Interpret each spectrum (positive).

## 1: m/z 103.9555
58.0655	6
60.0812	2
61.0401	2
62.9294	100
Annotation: Unknown. RT 508 s.

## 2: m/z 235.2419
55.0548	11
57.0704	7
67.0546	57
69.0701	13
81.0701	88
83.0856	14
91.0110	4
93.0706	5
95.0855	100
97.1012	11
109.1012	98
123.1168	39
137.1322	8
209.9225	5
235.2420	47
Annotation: Ion formula C17H31+; adduct and structure open. Estimated probability 1.00. RT 509 s.
Possible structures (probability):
  0.07 heptadeca-8,10-dien-7-ol, CCCCCCC=CC=CC(O)CCCCCC as [M+H-H2O]+
  0.07 heptadeca-9,11-dien-8-ol, CCCCCC=CC=CC(O)CCCCCCC as [M+H-H2O]+
  0.07 heptadeca-7,9-dien-6-ol, CCCCCCCC=CC=CC(O)CCCCC as [M+H-H2O]+
  0.07 3Z,6Z,9Z-Heptadecatriene, CCC=CCC=CCC=CCCCCCCC as [M+H]+
  0.72 not listed
Annotated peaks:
  55.0548 = C4H7+
  57.0704 = C4H9+
  67.0546 = C5H7+
  69.0701 = C5H9+
  81.0701 = C6H9+
  83.0856 = C6H11+
  93.0706 = C7H9+
  95.0855 = C7H11+
  97.1012 = C7H13+
  109.1012 = C8H13+
  123.1168 = C9H15+
  137.1322 = C10H17+ (loss of C7H14)
  235.2420 = C17H31+ (precursor)

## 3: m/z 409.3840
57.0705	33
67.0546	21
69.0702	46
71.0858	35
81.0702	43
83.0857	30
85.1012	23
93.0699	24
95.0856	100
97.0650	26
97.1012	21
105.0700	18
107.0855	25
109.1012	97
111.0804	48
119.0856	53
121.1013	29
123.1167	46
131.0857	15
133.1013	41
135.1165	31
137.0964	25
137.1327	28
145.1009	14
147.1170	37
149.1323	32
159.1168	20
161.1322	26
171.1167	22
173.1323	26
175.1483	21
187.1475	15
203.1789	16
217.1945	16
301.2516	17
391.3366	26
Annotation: Ion formula C30H49+; adduct and structure open. Estimated probability 1.00. RT 517 s.
Annotated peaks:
  57.0705 = C4H9+
  67.0546 = C5H7+
  69.0702 = C5H9+
  71.0858 = C5H11+
  81.0702 = C6H9+
  83.0857 = C6H11+
  85.1012 = C6H13+
  93.0699 = C7H9+
  95.0856 = C7H11+
  97.1012 = C7H13+
  105.0700 = C8H9+
  107.0855 = C8H11+
  109.1012 = C8H13+
  119.0856 = C9H11+
  121.1013 = C9H13+
  123.1167 = C9H15+
  131.0857 = C10H11+
  133.1013 = C10H13+
  135.1165 = C10H15+
  137.1327 = C10H17+
  145.1009 = C11H13+
  147.1170 = C11H15+
  149.1323 = C11H17+
  159.1168 = C12H15+
  161.1322 = C12H17+
  171.1167 = C13H15+
  173.1323 = C13H17+
  175.1483 = C13H19+
  187.1475 = C14H19+
  203.1789 = C15H23+
  217.1945 = C16H25+

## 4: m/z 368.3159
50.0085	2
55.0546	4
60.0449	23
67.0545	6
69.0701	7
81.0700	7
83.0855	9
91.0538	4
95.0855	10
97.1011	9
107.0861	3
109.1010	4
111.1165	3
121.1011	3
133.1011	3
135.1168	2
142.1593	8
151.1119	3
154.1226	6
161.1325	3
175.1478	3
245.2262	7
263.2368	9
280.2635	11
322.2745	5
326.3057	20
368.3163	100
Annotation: Best ion formula, uncertain: C22H42NO3+. Estimated probability 0.72. RT 517 s.
Annotated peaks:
  55.0546 = C4H7+
  60.0449 = C2H6NO+
  67.0545 = C5H7+
  69.0701 = C5H9+
  81.0700 = C6H9+
  83.0855 = C6H11+
  91.0538 = C7H7+
  95.0855 = C7H11+
  97.1011 = C7H13+
  107.0861 = C8H11+
  109.1010 = C8H13+
  111.1165 = C8H15+
  121.1011 = C9H13+
  133.1011 = C10H13+
  135.1168 = C10H15+
  142.1593 = C9H20N+
  151.1119 = C10H15O+
  154.1226 = C9H16NO+
  161.1325 = C12H17+
  175.1478 = C13H19+
  263.2368 = C18H31O+
  280.2635 = C18H34NO+ (loss of C4H8O2)
  322.2745 = C20H36NO2+ (loss of C2H6O)
  326.3057 = C20H40NO2+ (loss of C2H2O)
  368.3163 = C22H42NO3+ (precursor)

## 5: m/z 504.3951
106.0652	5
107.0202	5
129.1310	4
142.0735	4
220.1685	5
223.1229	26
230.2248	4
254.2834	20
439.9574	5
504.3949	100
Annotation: Unassigned. RT 548 s.

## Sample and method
Source given for the study: environmental samples
MS platform: Q Exactive
Method: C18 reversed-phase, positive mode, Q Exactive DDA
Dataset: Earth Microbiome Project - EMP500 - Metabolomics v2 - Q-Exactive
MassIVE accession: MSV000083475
